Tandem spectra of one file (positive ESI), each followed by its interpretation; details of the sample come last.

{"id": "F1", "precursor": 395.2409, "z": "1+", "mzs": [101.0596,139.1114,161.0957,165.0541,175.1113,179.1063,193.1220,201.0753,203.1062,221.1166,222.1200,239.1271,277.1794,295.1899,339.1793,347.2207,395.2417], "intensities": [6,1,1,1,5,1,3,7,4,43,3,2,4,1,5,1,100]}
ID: Ion formula probably C22H35O6+. Another ion of the same compound would help confirm this. Observed at 578 s.
Peaks: 395.2417: precursor | 339.1793: C18H27O6+ (C4H8 lost) | 277.1794: C17H25O3+ | 221.1166: C13H17O3+ | 203.1062: C13H15O2+ | 201.0753: C9H13O5+ | 193.1220: C12H17O2+ | 175.1113: C12H15O+ | 101.0596: C5H9O2+

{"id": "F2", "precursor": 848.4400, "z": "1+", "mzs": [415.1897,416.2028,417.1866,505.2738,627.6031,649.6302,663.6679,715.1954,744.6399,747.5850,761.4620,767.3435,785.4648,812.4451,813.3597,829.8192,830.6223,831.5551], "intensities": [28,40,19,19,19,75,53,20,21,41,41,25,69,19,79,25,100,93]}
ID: No annotation. Observed at 599 s.

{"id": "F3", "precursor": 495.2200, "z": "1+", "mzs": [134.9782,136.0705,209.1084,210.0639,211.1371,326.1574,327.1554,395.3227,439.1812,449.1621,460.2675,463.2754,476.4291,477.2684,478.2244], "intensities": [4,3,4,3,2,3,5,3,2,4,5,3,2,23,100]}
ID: Unknown. Observed at 623 s.

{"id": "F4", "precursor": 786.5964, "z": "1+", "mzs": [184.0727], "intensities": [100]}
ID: Composition C44H85NO8P+; not identified further. Class: Glycerophospholipids. Observed at 855 s.
Peaks: 184.0727: C5H15NO4P+

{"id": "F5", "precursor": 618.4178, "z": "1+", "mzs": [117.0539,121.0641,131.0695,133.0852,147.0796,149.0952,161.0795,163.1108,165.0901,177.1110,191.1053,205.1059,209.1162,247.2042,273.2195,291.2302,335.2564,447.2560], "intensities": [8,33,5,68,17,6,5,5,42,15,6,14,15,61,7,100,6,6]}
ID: Likely formula C32H56O10 ([M+NH4]+, ion C32H60NO10+). Class: Benzene and substituted derivatives. Observed at 948 s.
Peaks: 447.2560: C22H39O9+ | 335.2564: C21H35O3+ | 291.2302: C19H31O2+ | 273.2195: C19H29O+ | 247.2042: C17H27O+ | 209.1162: C12H17O3+ | 205.1059: C9H17O5+ | 191.1053: C12H15O2+ | 177.1110: C8H17O4+ | 165.0901: C10H13O2+ | 163.1108: C11H15O+ | 161.0795: C7H13O4+ | 149.0952: C10H13O+ | 147.0796: C10H11O+ | 133.0852: C6H13O3+ | 131.0695: C6H11O3+ | 121.0641: C8H9O+ | 117.0539: C5H9O3+
Candidates for C32H56O10 [M+NH4]+, with the chance of each: 48% CCCCCCCCCc1ccc(OCCOCCOCCOCCOCCOCCOCCOCCC(=O)O)cc1 | 6% CCCCCCCCCc1ccc(OCCOCCOCCOCCOCCOCCOCCOCC(=O)OC)cc1 | 46% other

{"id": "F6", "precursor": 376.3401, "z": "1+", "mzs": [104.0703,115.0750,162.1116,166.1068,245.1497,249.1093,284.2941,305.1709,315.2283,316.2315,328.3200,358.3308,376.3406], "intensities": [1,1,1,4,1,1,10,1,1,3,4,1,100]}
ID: Composition C21H46NO4+; not identified further. Class: Organonitrogen compounds. Observed at 1007 s.
Peaks: 376.3406: precursor | 358.3308: C21H44NO3+ (H2O lost) | 328.3200: C20H42NO2+ (CH4O2 lost) | 284.2941: C18H38NO+ (C3H8O3 lost) | 166.1068: C6H16NO4+ | 162.1116: C7H16NO3+ | 115.0750: C6H11O2+ | 104.0703: C4H10NO2+
Candidates for C21H46NO4 [M]+, with the chance of each: 6% CCCCCCCCCCCCCCC[N+](CO)(CCO)CC(O)CO (in silico) | 4% CCCCCCCCCCCCCCC[N+](CCO)(CCO)CC(O)O (in silico) | 90% other

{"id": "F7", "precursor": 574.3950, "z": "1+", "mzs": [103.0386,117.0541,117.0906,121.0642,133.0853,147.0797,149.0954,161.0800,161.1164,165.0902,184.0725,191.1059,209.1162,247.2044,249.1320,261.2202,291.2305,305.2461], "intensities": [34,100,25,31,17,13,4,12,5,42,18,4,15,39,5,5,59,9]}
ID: Likely formula C30H52O9 ([M+NH4]+, ion C30H56NO9+). Observed at 1058 s.
Peaks: 305.2461: C20H33O2+ | 291.2305: C19H31O2+ | 261.2202: C18H29O+ | 249.1320: C11H21O6+ | 247.2044: C17H27O+ | 209.1162: C12H17O3+ | 184.0725: C9H12O4+• | 165.0902: C10H13O2+ | 161.1164: C8H17O3+ | 161.0800: C7H13O4+ | 149.0954: C10H13O+ | 147.0797: C10H11O+ | 133.0853: C6H13O3+ | 121.0642: C8H9O+ | 117.0906: C6H13O2+ | 117.0541: C5H9O3+ | 103.0386: C4H7O3+
Candidates for C30H52O9 [M+NH4]+, with the chance of each: 43% CCCCCCCCCc1ccc(OCCOCCOCCOCCOCCOCCOCC(=O)OC)cc1 | 14% CCCCCCCCCc1ccc(OCCOCCOCCOCCOCCOCCOCCC(=O)O)cc1 | 43% other

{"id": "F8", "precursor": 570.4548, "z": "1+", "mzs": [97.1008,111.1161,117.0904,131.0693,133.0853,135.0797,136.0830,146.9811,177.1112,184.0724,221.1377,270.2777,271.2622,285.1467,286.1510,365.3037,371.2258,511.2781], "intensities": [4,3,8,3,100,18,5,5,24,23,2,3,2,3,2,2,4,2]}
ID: Likely formula C29H60O9 ([M+NH4]+, ion C29H64NO9+). Class: Organooxygen compounds. Observed at 1107 s.
Peaks: 184.0724: C9H12O4+• | 177.1112: C8H17O4+ | 135.0797: C9H11O+ | 133.0853: C6H13O3+ | 117.0904: C6H13O2+ | 97.1008: C7H13+
Candidates for C29H60O9 [M+NH4]+, with the chance of each: 44% CCCCCCCCCCCCCOCCOCCOCCOCCOCCOCCOCCOCCO | 5% CC(C)CCCCCCCCCCOCCOCCOCCOCCOCCOCCOCCOCCO | 51% other

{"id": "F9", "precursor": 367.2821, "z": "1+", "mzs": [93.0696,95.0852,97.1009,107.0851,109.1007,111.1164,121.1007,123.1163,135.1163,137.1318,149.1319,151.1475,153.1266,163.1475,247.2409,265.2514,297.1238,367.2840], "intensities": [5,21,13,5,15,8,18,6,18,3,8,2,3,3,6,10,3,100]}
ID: Composition C22H39O4+; not identified further. Observed at 1127 s.
Peaks: 367.2840: precursor | 265.2514: C18H33O+ | 247.2409: C18H31+ | 163.1475: C12H19+ | 153.1266: C10H17O+ | 151.1475: C11H19+ | 149.1319: C11H17+ | 137.1318: C10H17+ | 135.1163: C10H15+ | 123.1163: C9H15+ | 121.1007: C9H13+ | 111.1164: C8H15+ | 109.1007: C8H13+ | 107.0851: C8H11+ | 97.1009: C7H13+ | 95.0852: C7H11+ | 93.0696: C7H9+

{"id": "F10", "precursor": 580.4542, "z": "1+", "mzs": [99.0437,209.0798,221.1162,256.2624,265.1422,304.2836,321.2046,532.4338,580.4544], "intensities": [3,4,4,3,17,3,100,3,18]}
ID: Formula only (level 4): C34H58O6, [M+NH4]+. Observed at 1269 s.
Peaks: 580.4544: precursor | 321.2046: C19H29O4+ | 265.1422: C15H21O4+ | 209.0798: C11H13O4+

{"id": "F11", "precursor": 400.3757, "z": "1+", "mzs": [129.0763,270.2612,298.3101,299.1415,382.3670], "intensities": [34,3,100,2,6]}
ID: Composition C24H50NO3+; not identified further. Observed at 1742 s.
Peaks: 382.3670: C24H48NO2+ (H2O lost) | 298.3101: C19H40NO+

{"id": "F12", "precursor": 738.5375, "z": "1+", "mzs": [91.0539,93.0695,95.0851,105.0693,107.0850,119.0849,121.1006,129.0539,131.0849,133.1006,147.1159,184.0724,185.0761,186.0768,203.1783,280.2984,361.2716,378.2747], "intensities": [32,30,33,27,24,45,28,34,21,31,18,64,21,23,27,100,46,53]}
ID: [M+H]+ of PC O-34:5, C42H76NO7P (rule-based lipid annotation). Sum composition; the individual chains are not resolved. Observed at 2682 s.
Peaks: 378.2747: C19H41NO4P+ | 361.2716: C23H37O3+ | 280.2984: C19H38N+ | 203.1783: C15H23+ | 184.0724: C5H15NO4P+ | 147.1159: C11H15+ | 133.1006: C10H13+ | 131.0849: C10H11+ | 129.0539: C6H9O3+ | 121.1006: C9H13+ | 119.0849: C9H11+ | 107.0850: C8H11+ | 105.0693: C8H9+ | 95.0851: C7H11+ | 93.0695: C7H9+ | 91.0539: C7H7+

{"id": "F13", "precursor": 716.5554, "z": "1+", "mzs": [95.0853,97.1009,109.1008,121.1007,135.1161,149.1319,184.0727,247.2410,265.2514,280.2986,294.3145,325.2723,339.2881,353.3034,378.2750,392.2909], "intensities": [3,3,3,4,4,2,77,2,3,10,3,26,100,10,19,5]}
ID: Lipid: PC O-32:2 (C40H78NO7P, [M+H]+). Observed at 3063 s.
Peaks: 392.2909: C20H43NO4P+ | 378.2750: C19H41NO4P+ | 353.3034: C22H41O3+ | 339.2881: C21H39O3+ | 325.2723: C20H37O3+ | 280.2986: C19H38N+ | 184.0727: C5H15NO4P+ | 135.1161: C10H15+

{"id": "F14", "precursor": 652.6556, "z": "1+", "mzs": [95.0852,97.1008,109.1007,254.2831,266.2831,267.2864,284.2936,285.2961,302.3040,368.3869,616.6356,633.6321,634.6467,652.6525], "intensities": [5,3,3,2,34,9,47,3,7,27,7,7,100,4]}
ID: Likely formula C42H85NO3 ([M+H]+, ion C42H86NO3+). Class: Sphingolipids. Observed at 3545 s.
Peaks: 652.6525: precursor | 634.6467: C42H84NO2+ (H2O lost) | 616.6356: C42H82NO+ (2 H2O lost) | 368.3869: C24H50NO+ | 302.3040: C18H40NO2+ | 284.2936: C18H38NO+ | 266.2831: C18H36N+ | 95.0852: C7H11+

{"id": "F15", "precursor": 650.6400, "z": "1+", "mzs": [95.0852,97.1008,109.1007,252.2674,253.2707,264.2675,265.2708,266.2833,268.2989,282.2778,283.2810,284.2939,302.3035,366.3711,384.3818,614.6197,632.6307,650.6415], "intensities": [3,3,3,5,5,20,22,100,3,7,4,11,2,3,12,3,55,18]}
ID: Lipid Cer 42:1;O2 (C42H83NO3, [M+H]+); chains and positions are not fixed. Observed at 3560 s.
Peaks: 650.6415: precursor | 632.6307: C42H82NO2+ (H2O lost) | 384.3818: C24H50NO2+ | 284.2939: C18H38NO+ | 282.2778: C18H36NO+ | 266.2833: C18H36N+ | 264.2675: C18H34N+ | 252.2674: C17H34N+

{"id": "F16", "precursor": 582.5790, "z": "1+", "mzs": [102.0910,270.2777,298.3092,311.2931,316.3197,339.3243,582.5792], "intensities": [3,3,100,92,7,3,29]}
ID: Composition C37H76NO3+; not identified further. Observed at 3602 s.
Peaks: 582.5792: precursor | 316.3197: C19H42NO2+ | 311.2931: C20H39O2+ | 298.3092: C19H40NO+

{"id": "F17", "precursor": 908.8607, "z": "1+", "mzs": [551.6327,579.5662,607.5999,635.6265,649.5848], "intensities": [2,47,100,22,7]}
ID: Ion formula probably C57H114NO6+. Observed at 4506 s.
Peaks: 607.5999: C40H79O3+

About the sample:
Organism or sample type: Homo sapiens
Mass spectrometer: LTQ Orbitrap Velos
Preparation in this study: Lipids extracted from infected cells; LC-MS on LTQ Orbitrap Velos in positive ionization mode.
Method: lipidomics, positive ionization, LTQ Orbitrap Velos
Material: cells
Treatment: icSARS-CoV infection
Strain: 2B4
Time: 24 h post-infection
Dose: MOI 5
Dataset: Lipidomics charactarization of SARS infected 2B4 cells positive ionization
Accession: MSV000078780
